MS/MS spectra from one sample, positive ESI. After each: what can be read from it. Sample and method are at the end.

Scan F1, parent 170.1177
55.0177 12.6% = C3H3O+
55.0541 100.0% = C4H7+
55.9343 7.7%
57.0697 15.0%
67.0540 13.4% = C5H7+
69.0697 5.8% = C5H9+
69.9337 6.6%
79.0540 32.7% = C6H7+ loss of C3H9NO2
81.0696 10.8% = C6H9+ loss of C3H7NO2
83.0853 15.7% = C6H11+ loss of C3H5NO2
86.0597 6.0% = C4H8NO+ loss of C5H8O
93.0696 5.4% = C7H9+ loss of C2H7NO2
97.1010 6.8% = C7H13+ loss of C2H3NO2
107.0853 9.8% = C8H11+ loss of CH5NO2
Assignment: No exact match. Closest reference: Azelaic acid, O=C(O)CCCCCCCC(=O)O ([M+H-H2O]+ 171.1016), shifted by -0.9840 (+HN -O). Ion formula C9H16NO2+. Suggests O replaced by NH (such as acid to amide). The formula is firmer than the structure. It comes off at 252 s.

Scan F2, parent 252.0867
79.0540 34.6% = C6H7+
86.0234 4.6% = C3H4NO2+
103.0540 6.1% = C8H7+
104.0340 20.7% = C3H6NO3+
106.0649 45.8% = C7H8N+
107.0489 100.0% = C7H7O+
131.0491 23.0% = C9H7O+
Assignment: C12H14NO5+; most likely C12H13NO5 as [M+H]+. No structure assigned. Likely class: Phenylpropanoic acids. (p = 1.00). It comes off at 251 s.
Chance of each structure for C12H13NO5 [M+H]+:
- O=C(O)CC(=O)NC(CC(=O)O)c1ccccc1 (in silico): 22%
- other: 78%

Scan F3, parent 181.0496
54.0463 6.5%
65.0384 100.0% = C5H5+
67.0540 34.2% = C5H7+
70.9416 7.8%
82.0411 41.5%
85.0282 39.7% = C4H5O2+ loss of C5H4O2
95.0490 19.3% = C6H7O+ loss of C3H2O3
97.0646 11.3% = C6H9O+ loss of C3O3
108.0205 18.6% = C6H4O2+•
110.0361 18.6% = C6H6O2+•
111.0438 12.9% = C6H7O2+ loss of C3H2O2
116.9720 6.3%
123.0077 7.9%
138.0312 8.1%
Assignment: Composition C9H9O4+; not identified further. Likely class: Benzene and substituted derivatives. (p = 1.00). It comes off at 245 s.

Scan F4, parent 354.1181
91.0541 8.6% = C7H7+
105.0325 3.6%
117.0619 3.0%
119.0491 33.6% = C8H7O+
147.0440 51.9% = C9H7O2+
175.0390 100.0% = C10H7O3+
207.0656 67.7% = C11H11O4+
213.0745 3.6%
268.8282 4.1%
Assignment: Composition C16H20NO8+; not identified further. (p = 1.00). It comes off at 246 s.

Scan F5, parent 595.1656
311.0577 22.0%
323.0575 32.4%
341.0677 31.8%
353.0681 70.6%
365.0677 27.3%
371.0805 32.7% = C12H19O13+
391.0858 21.8% = C15H19O12+
395.0799 44.1% = C14H19O13+
397.0955 12.5% = C14H21O13+
403.0857 31.8% = C16H19O12+
421.0962 100.0% = C16H21O13+
439.1059 58.3% = C16H23O14+
455.0956 12.8%
463.1076 18.3% = C18H23O14+
Assignment: Composition C27H31O15+; not identified further. (p = 1.00). It comes off at 250 s.

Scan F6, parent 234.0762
79.0540 4.9% = C6H7+
103.0539 27.5% = C8H7+
106.0648 100.0% = C7H8N+
131.0489 41.2% = C9H7O+
132.0443 5.3% = C8H6NO+
Assignment: C12H12NO4+; most likely C12H11NO4 as [M+H]+. No structure assigned. (p = 0.86). It comes off at 251 s.

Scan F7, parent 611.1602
85.0279 9.1% = C4H5O2+
287.0552 27.9% = C15H11O6+
299.0549 19.6% = C16H11O6+
311.0547 15.4% = C17H11O6+
329.0652 100.0% = C17H13O7+
353.0650 20.3% = C19H13O7+
359.0765 5.7% = C18H15O8+
367.0809 3.5%
383.0762 12.2% = C20H15O8+
395.0764 10.2%
413.0866 27.8% = C21H17O9+
431.0970 28.8% = C21H19O10+
449.1078 21.1% = C21H21O11+
Assignment: Composition C27H31O16+; not identified further. Likely class: Flavonoids. (p = 1.00). It comes off at 244 s.

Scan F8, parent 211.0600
53.0383 3.4%
77.0384 10.3% = C6H5+
91.0542 3.5%
95.0489 43.3% = C6H7O+
105.0332 100.0% = C7H5O+
Assignment: Composition C10H11O5+; not identified further. (p = 0.99). It comes off at 248 s.

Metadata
Sample origin: Piper
Mass spectrometer: Orbitrap ID-X
Preparation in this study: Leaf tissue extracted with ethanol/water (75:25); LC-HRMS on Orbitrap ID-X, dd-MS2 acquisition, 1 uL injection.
Study design: Twenty-seven Piper species were profiled by untargeted LC-HRMS to survey their chemistry, especially alkaloids. Leaf extracts were analysed in data-dependent acquisition mode. Each run is a different species.
Material: leaf
Method: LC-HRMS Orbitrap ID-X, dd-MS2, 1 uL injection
Extract: ethanol/water 75:25
Study: Piper Plants LC-HRMS Screening
